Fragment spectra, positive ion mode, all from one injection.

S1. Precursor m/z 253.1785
57.0699(270) "C4H9+ (loss of C11H16O3)"
95.0850(234) "C7H11+ (loss of C8H14O3)"
115.0384(266) "C5H7O3+ (loss of C10H18)"
137.0591(570) "C8H9O2+ (loss of C7H16O)"
137.0954(262) "C9H13O+ (loss of C6H12O2)"
179.1057(999) "C11H15O2+ (loss of C4H10O)"
197.1162(504) "C11H17O3+ (loss of C4H8)"
221.1166(354)
221.1520(375) "C14H21O2+ (loss of CH4O)"
253.1782(858) "precursor"
The ion is C15H25O3+. (p = 1.00). RT = 8.8 min

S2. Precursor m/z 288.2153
57.0699(465) "C4H9+"
71.0852(255) "C5H11+"
83.0850(294) "C6H11+"
85.0643(386) "C5H9O+"
88.0752(373)
101.0228(402) "C4H5O3+ (loss of C11H25NO)"
106.0857(999)
193.1577(385) "C13H21O+ (loss of C2H9NO3)"
221.1524(782) "C14H21O2+ (loss of CH9NO2)"
239.1628(559) "C14H23O3+ (loss of CH7NO)"
The ion is C15H30NO4+. (p = 1.00). RT = 8.8 min

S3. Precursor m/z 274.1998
95.0850(163) "C7H11+ (loss of C7H17NO4)"
161.1316(484) "C12H17+ (loss of C2H11NO4)"
179.1421(739) "C12H19O+ (loss of C2H9NO3)"
189.1265(152) "C13H17O+ (loss of CH11NO3)"
197.1526(170) "C12H21O2+ (loss of C2H7NO2)"
207.1369(915) "C13H19O2+ (loss of CH9NO2)"
225.1469(160) "C13H21O3+ (loss of CH7NO)"
239.1628(456) "C14H23O3+ (loss of H2O + NH3)"
243.1578(999) "C13H23O4+ (loss of CH5N)"
257.1734(187) "C14H25O4+ (loss of NH3)"
The ion is C14H28NO4+. (p = 1.00). RT = 8.8 min

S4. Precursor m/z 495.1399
67.0540(329) "C5H7+"
79.0538(385) "C6H7+"
81.0695(293) "C6H9+"
91.0537(321) "C7H7+"
93.0694(351) "C7H9+"
105.0693(500) "C8H9+"
119.0848(408) "C9H11+"
133.1005(436) "C10H13+"
187.0776(325)
495.1393(999) "precursor"
Ion C25H28KO8+; neutral C25H28O8, RDBE 12; structure open. RT = 8.8 min

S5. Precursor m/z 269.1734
95.0849(557) "C7H11+ (loss of C8H14O4)"
109.1006(618) "C8H13+ (loss of C7H12O4)"
121.1005(335) "C9H13+ (loss of C6H12O4)"
123.1161(366) "C9H15+ (loss of C6H10O4)"
191.1420(335) "C13H19O+ (loss of C2H6O3)"
195.1004(999) "C11H15O3+ (loss of C4H10O)"
209.1522(533) "C13H21O2+ (loss of C2H4O2)"
219.1367(487) "C14H19O2+ (loss of CH6O2)"
237.1103(348)
237.1469(394) "C14H21O3+ (loss of CH4O)"
The ion is C15H25O4+. (p = 1.00). RT = 8.8 min

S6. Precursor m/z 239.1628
57.0699(394) "C4H9+ (loss of C10H14O3)"
85.0643(852) "C5H9O+ (loss of C9H14O2)"
141.0903(401)
161.1315(418) "C12H17+ (loss of C2H6O3)"
165.1265(417) "C11H17O+ (loss of C3H6O2)"
179.1420(519) "C12H19O+ (loss of C2H4O2)"
193.1577(697)
207.1368(999) "C13H19O2+ (loss of CH4O)"
221.1521(512) "C14H21O2+ (loss of H2O)"
239.1618(730) "precursor"
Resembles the [M+H]+ spectrum of Methyl jasmonate (CCC=CCC1C(=O)CCC1CC(=O)OC, m/z 225.1485); the precursor differs by +CH2. Formula C14H22O3, [M+H]+. The link is tentative. Possibly an in-source product of S3. RT = 8.8 min

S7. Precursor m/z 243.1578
81.0694(173) "C6H9+ (loss of C7H14O4)"
95.0850(279) "C7H11+ (loss of C6H12O4)"
119.0849(174) "C9H11+ (loss of C4H12O4)"
137.1318(170) "C10H17+ (loss of C3H6O4)"
161.1315(696) "C12H17+ (loss of CH6O4)"
171.1157(176) "C13H15+ (loss of H8O4)"
179.1420(423) "C12H19O+ (loss of CH2O2 + H2O)"
189.1263(233) "C13H17O+ (loss of 3 H2O)"
207.1367(160) "C13H19O2+ (loss of 2 H2O)"
243.1573(999) "precursor"
The ion is C13H23O4+. Class: Fatty Acyls. (p = 1.00). RT = 8.8 min

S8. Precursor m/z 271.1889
57.0699(305) "C4H9+"
85.0643(785) "C5H9O+ (loss of C10H18O3)"
93.0694(262) "C7H9+ (loss of C8H18O4)"
133.1005(258) "C10H13+ (loss of C5H14O4)"
137.0954(280) "C9H13O+ (loss of C6H14O3)"
141.0903(310) "C8H13O2+ (loss of C7H14O2)"
175.1472(321) "C13H19+ (loss of C2H8O4)"
193.1577(999) "C13H21O+ (loss of C2H6O3)"
221.1523(703) "C14H21O2+ (loss of CH6O2)"
239.1629(218) "C14H23O3+ (loss of CH4O)"
Ion C15H27O4+, likely [M+H]+ of C15H26O4; structure open. (p = 0.97). RT = 8.8 min

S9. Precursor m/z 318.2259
95.0850(526) "C7H11+"
109.1006(169) "C8H13+"
113.0954(247) "C7H13O+"
123.0797(123) "C8H11O+ (loss of C8H21NO4)"
129.0903(205) "C7H13O2+ (loss of C9H19NO3)"
159.1008(113) "C8H15O3+ (loss of C8H17NO2)"
183.1734(999) "C12H23O+ (loss of C4H9NO4)"
223.1679(269) "C14H23O2+ (loss of C2H9NO3)"
237.1469(134) "C14H21O3+ (loss of C2H11NO2)"
269.1735(116) "C15H25O4+ (loss of CH7NO)"
The ion is C16H32NO5+. (p = 0.98). RT = 8.9 min

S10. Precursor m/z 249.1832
57.0699(348) "C4H9+ (loss of C12H16O2)"
165.0901(240) "C10H13O2+ (loss of C6H12)"
173.1315(320) "C13H17+ (loss of C3H8O2)"
189.1265(275) "C13H17O+ (loss of C3H8O)"
189.1626(350) "C14H21+ (loss of C2H4O2)"
191.1420(653) "C13H19O+ (loss of C3H6O)"
207.1369(999) "C13H19O2+ (loss of C3H6)"
207.1727(286) "C14H23O+ (loss of C2H2O)"
231.1730(383) "C16H23O+ (loss of H2O)"
249.1836(752) "precursor"
The ion is C16H25O2+. (p = 1.00). RT = 8.9 min

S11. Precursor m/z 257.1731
95.0849(193) "C7H11+ (loss of C7H14O4)"
119.0849(105) "C9H11+ (loss of C5H14O4)"
137.1320(86) "C10H17+ (loss of C4H8O4)"
161.1315(561) "C12H17+ (loss of C2H8O4)"
171.1158(122) "C13H15+ (loss of CH10O4)"
179.1421(392) "C12H19O+ (loss of C2H6O3)"
189.1266(249) "C13H17O+ (loss of CH8O3)"
207.1368(269) "C13H19O2+ (loss of CH6O2)"
225.1471(120) "C13H21O3+ (loss of CH4O)"
243.1578(999) "C13H23O4+ (loss of CH2)"
The ion is C14H25O4+. (p = 1.00). RT = 8.9 min

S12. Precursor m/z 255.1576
97.1007(195) "C7H13+ (loss of C7H10O4)"
121.1005(184) "C9H13+ (loss of C5H10O4)"
135.1161(181) "C10H15+ (loss of C4H8O4)"
139.0747(200) "C8H11O2+ (loss of C6H12O2)"
149.1317(273) "C11H17+ (loss of C3H6O4)"
177.1265(740) "C12H17O+ (loss of C2H6O3)"
195.1369(353) "C12H19O2+ (loss of C2H4O2)"
205.1212(888) "C13H17O2+ (loss of CH6O2)"
223.1316(999) "C13H19O3+ (loss of CH4O)"
255.1565(336) "precursor"
The ion is C14H23O4+. (p = 1.00). RT = 8.9 min

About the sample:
Source given for the study: environmental samples
Run details: material: algae extract 5% in marine DOM; extract: PPL solid-phase extraction; method: laboratory 30
Dataset: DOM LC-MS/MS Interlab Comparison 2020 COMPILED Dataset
